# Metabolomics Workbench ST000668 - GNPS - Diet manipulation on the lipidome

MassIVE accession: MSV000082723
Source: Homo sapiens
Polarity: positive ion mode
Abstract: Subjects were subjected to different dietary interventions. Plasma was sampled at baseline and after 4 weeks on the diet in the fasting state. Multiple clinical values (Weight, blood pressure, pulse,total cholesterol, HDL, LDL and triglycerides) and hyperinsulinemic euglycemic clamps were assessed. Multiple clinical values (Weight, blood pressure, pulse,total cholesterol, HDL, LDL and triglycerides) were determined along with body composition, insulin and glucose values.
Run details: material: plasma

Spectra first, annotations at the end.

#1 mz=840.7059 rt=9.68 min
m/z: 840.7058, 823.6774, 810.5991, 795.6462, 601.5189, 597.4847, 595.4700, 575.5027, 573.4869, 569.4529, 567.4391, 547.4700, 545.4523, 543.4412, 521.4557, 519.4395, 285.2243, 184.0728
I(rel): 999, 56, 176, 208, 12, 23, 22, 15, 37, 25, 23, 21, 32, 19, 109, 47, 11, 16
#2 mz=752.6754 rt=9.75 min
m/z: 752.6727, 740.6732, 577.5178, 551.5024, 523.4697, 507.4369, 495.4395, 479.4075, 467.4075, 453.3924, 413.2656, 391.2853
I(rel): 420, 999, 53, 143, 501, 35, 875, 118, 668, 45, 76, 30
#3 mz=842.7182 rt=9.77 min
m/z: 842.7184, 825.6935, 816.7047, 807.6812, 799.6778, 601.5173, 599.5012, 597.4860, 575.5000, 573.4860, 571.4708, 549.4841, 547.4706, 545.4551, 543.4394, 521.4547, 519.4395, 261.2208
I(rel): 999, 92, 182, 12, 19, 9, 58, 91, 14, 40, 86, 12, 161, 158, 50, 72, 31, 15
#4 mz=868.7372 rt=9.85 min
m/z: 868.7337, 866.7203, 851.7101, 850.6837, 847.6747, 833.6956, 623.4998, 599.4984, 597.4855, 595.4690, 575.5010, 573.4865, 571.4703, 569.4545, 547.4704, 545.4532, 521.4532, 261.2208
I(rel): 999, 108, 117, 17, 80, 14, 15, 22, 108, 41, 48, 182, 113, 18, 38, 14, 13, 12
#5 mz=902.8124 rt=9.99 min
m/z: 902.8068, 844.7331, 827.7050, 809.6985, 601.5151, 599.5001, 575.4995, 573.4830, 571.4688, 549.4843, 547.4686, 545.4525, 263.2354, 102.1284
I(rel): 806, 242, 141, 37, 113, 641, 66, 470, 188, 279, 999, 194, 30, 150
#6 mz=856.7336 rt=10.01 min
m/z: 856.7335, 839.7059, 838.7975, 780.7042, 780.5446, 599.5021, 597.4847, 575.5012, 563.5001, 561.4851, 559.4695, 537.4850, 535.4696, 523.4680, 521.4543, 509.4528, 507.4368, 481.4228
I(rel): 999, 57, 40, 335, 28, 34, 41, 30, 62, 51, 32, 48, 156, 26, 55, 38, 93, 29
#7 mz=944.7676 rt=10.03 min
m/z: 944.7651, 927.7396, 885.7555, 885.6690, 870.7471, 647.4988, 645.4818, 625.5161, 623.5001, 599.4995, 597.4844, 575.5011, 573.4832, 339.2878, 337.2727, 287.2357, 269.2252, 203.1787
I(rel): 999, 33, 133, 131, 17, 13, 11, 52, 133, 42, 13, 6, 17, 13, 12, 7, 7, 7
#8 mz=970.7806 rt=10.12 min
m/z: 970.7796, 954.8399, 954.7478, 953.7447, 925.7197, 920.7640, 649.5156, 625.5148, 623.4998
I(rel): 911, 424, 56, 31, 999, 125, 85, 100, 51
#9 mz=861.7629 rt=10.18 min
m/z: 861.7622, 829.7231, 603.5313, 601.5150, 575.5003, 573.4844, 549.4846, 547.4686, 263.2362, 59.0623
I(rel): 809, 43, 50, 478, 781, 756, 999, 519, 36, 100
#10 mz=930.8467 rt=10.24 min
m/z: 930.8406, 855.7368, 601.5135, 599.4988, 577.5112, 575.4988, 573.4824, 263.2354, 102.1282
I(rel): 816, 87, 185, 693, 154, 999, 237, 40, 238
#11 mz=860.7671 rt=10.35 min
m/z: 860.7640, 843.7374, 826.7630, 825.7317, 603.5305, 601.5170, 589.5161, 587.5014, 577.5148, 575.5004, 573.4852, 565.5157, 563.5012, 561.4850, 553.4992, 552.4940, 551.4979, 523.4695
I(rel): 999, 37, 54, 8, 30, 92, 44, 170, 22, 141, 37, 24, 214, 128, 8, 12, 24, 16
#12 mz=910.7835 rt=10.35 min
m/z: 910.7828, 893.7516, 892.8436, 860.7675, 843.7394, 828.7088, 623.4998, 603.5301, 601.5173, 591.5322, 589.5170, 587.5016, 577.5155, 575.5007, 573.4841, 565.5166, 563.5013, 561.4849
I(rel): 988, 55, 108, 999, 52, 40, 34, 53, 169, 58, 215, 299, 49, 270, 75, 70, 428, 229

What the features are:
1 (840.7059): triacylglycerol; TG 50:6; C53H90O6; [M+NH4]+. Only the total of carbons and double bonds is known.
2 (752.6754): Ion formula C46H90NO6+; adduct and structure open. Likely class: Glycerolipids.
3 (842.7182): Ion formula C53H96NO6+; adduct and structure open. Likely class: Glycerolipids. Confidence 1.00.
4 (868.7372): Ion formula C55H98NO6+; adduct and structure open. Confidence 1.00.
5 (902.8124): Ion formula C57H108NO6+; adduct and structure open. Likely class: Glycerolipids.
6 (856.7336): Ion formula C54H98NO6+; adduct and structure open. Likely class: Glycerolipids. Confidence 0.96.
7 (944.7676): Ion formula C61H102NO6+; adduct and structure open.
8 (970.7806): Best ion formula, uncertain: C63H104NO6+.
9 (861.7629): Best ion formula, uncertain: C53H101N2O6+. Another ion of the same compound would help confirm this. Confidence 0.89.
10 (930.8467): Ion formula C59H112NO6+; adduct and structure open. Likely class: Glycerolipids.
11 (860.7671): Ion formula C54H102NO6+; adduct and structure open. Likely class: Glycerolipids. Confidence 1.00.
12 (910.7835): Ion formula C58H104NO6+; adduct and structure open. Likely class: Glycerolipids.
